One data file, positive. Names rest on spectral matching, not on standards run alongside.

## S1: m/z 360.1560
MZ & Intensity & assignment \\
130.0639 & 11 &  \\
143.0723 & 8 &  \\
144.0807 & 10 & C10H10N+ \\
156.0830 & 10 &  \\
157.0609 & 6 & C6H9N2O3+ \\
158.0972 & 100 & C11H12N+ \\
159.0981 & 9 &  \\
167.0473 & 5 &  \\
168.0819 & 17 & C12H10N+ \\
170.0966 & 8 & C12H12N+ \\
185.0576 & 6 & C7H9N2O4+ \\
185.1071 & 9 &  \\
203.0688 & 6 & C7H11N2O5+ \\
261.1437 & 5 &  \\
Result: Ion C18H22N3O5+, likely [M+H]+ of C18H21N3O5; structure open. Confidence 0.94. Eluted at 2.0 min.
Chance of each structure for C18H21N3O5 [M+H]+: 22% CC1NC(C(=O)NC(CCC(=O)O)C(=O)O)Cc2c1[nH]c1ccccc21 (in silico) | 78% not listed

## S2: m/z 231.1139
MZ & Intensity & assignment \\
117.0585 & 2 &  \\
118.0668 & 4 & C8H8N+ \\
130.0651 & 15 & C9H8N+ indolylmethyl (quinolinium) \\
143.0739 & 43 & C10H9N+• \\
144.0805 & 11 &  \\
146.0606 & 10 & C9H8NO+ \\
154.0663 & 14 & C11H8N+ \\
155.0710 & 2 &  \\
156.0817 & 15 & C11H10N+ \\
157.0889 & 13 & C11H11N+• \\
158.0976 & 100 & C11H12N+ \\
159.1006 & 9 &  \\
167.0734 & 2 &  \\
168.0816 & 24 & C12H10N+ \\
169.0897 & 5 &  \\
170.0963 & 2 &  \\
172.0753 & 2 &  \\
188.0720 & 5 & C11H10NO2+ \\
196.0762 & 3 & C13H10NO+ \\
214.0881 & 4 & C13H12NO2+ \\
Result: C13H14N2O2, seen as [M+H]+. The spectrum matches Tetrahydroharman-3-carboxylic acid, CC1NC(C(=O)O)Cc2c1[nH]c1ccccc21 (MSI level 2). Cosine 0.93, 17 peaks. Eluted at 1.9 min.

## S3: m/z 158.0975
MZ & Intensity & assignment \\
115.0553 & 14 & C9H7+ \\
116.0621 & 6 &  \\
117.0585 & 11 & C8H7N+• \\
128.0507 & 4 &  \\
130.0666 & 7 & C9H8N+ \\
141.0721 & 2 &  \\
142.0661 & 13 & C10H8N+ \\
143.0735 & 100 & C10H9N+• \\
144.0772 & 10 &  \\
156.0817 & 8 &  \\
158.0975 & 15 & C11H12N+ (precursor) \\
Result: The ion is C11H12N+. May be an in-source fragment. Confidence 1.00. Eluted at 1.9 min.

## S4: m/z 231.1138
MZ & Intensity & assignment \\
117.0592 & 2 &  \\
118.0661 & 5 & C8H8N+ \\
130.0660 & 18 & C9H8N+ indolylmethyl (quinolinium) \\
131.0710 & 2 &  \\
141.0707 & 2 &  \\
142.0661 & 2 & C10H8N+ \\
143.0737 & 49 & C10H9N+• \\
144.0800 & 11 &  \\
146.0610 & 9 & C9H8NO+ \\
154.0660 & 12 & C11H8N+ \\
155.0716 & 3 &  \\
156.0819 & 12 & C11H10N+ \\
157.0889 & 12 & C11H11N+• \\
158.0973 & 100 & C11H12N+ \\
159.1007 & 9 &  \\
167.0738 & 5 &  \\
168.0817 & 30 & C12H10N+ \\
169.0869 & 5 &  \\
170.0956 & 2 &  \\
172.0767 & 2 &  \\
188.0715 & 4 & C11H10NO2+ \\
214.0872 & 3 & C13H12NO2+ \\
Result: Level 2: Tetrahydroharman-3-carboxylic acid | C13H14N2O2 | [M+H]+ | CC1NC(C(=O)O)Cc2c1[nH]c1ccccc21. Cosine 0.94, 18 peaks. Eluted at 1.9 min.

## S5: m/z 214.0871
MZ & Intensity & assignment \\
130.0661 & 6 & C9H8N+ \\
141.0714 & 3 &  \\
143.0747 & 3 &  \\
144.0811 & 7 & C10H10N+ \\
154.0660 & 32 & C11H8N+ \\
155.0714 & 6 &  \\
167.0739 & 32 & C12H9N+• \\
168.0816 & 100 & C12H10N+ \\
169.0869 & 14 &  \\
170.0929 & 3 &  \\
172.0778 & 3 &  \\
196.0759 & 2 &  \\
214.0892 & 2 & C13H12NO2+ (precursor) \\
Result: Ion C13H12NO2+, likely [M+H]+ of C13H11NO2; structure open. Confidence 0.95. Eluted at 1.9 min.
Chance of each structure for C13H11NO2 [M+H]+: 5% 5-(1H-indol-3-yl)penta-2,4-dienoic acid, O=C(O)C=CC=Cc1c[nH]c2ccccc12 | 5% 2-(3H-pyrrolo[1,2-a]indol-3-yl)acetic acid, O=C(O)CC1C=Cn2c1cc1ccccc12 | 90% not listed

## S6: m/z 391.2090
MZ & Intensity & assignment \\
116.0717 & 5 & C5H10NO2+ \\
164.1099 & 10 &  \\
194.1167 & 6 &  \\
212.1287 & 15 & C11H18NO3+ \\
214.1447 & 6 & C11H20NO3+ \\
229.1541 & 5 &  \\
230.1389 & 100 & C11H20NO4+ \\
231.1426 & 10 &  \\
242.1079 & 7 &  \\
248.1510 & 8 & C11H22NO5+ \\
307.1675 & 20 & C16H23N2O4+ \\
309.1839 & 4 & C16H25N2O4+ \\
337.1808 & 5 &  \\
355.1865 & 21 & C17H27N2O6+ \\
356.1871 & 6 &  \\
373.2043 & 6 &  \\
Result: Ion C17H31N2O8+, likely [M+H]+ of C17H30N2O8; structure open. Likely class: Carboxylic acids and derivatives. Confidence 0.93. Eluted at 1.6 min.
Chance of each structure for C17H30N2O8 [M+H]+: 17% CC(C)CC(NCC(=O)C(O)C(O)C(O)CO)C(=O)N1CCCC1C(=O)O (in silico) | 3% CCC(C)C(NCC(=O)C(O)C(O)C(O)CO)C(=O)N1CCCC1C(=O)O (in silico) | 80% not listed

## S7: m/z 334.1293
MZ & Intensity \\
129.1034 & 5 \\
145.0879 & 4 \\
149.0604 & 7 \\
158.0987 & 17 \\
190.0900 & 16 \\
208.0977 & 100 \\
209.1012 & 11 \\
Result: No annotation. Eluted at 1.8 min.

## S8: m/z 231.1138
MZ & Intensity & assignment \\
117.0592 & 3 &  \\
118.0661 & 6 & C8H8N+ \\
130.0662 & 19 & C9H8N+ indolylmethyl (quinolinium) \\
131.0710 & 2 &  \\
143.0738 & 51 & C10H9N+• \\
144.0801 & 12 &  \\
146.0609 & 9 & C9H8NO+ \\
154.0663 & 13 & C11H8N+ \\
155.0711 & 3 &  \\
156.0817 & 14 & C11H10N+ \\
157.0890 & 14 & C11H11N+• \\
158.0974 & 100 & C11H12N+ \\
159.1003 & 10 &  \\
167.0740 & 5 &  \\
168.0817 & 32 & C12H10N+ \\
169.0870 & 6 &  \\
170.0959 & 2 &  \\
188.0710 & 4 & C11H10NO2+ \\
196.0770 & 2 & C13H10NO+ \\
214.0872 & 3 & C13H12NO2+ \\
Result: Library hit: Tetrahydroharman-3-carboxylic acid; C13H14N2O2; [M+H]+; CC1NC(C(=O)O)Cc2c1[nH]c1ccccc21. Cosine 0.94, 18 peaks. Eluted at 2.0 min.

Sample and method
Source given for the study: food metagenome
MS platform: maXis
Material: Teriyaki_sauce
Setting: liquid
Food category: food_source_plant
Method: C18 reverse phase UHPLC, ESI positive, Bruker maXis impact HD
Extract: ethanol-water (9:1)
Project: GFOP - Food - Beverage - Data set 1
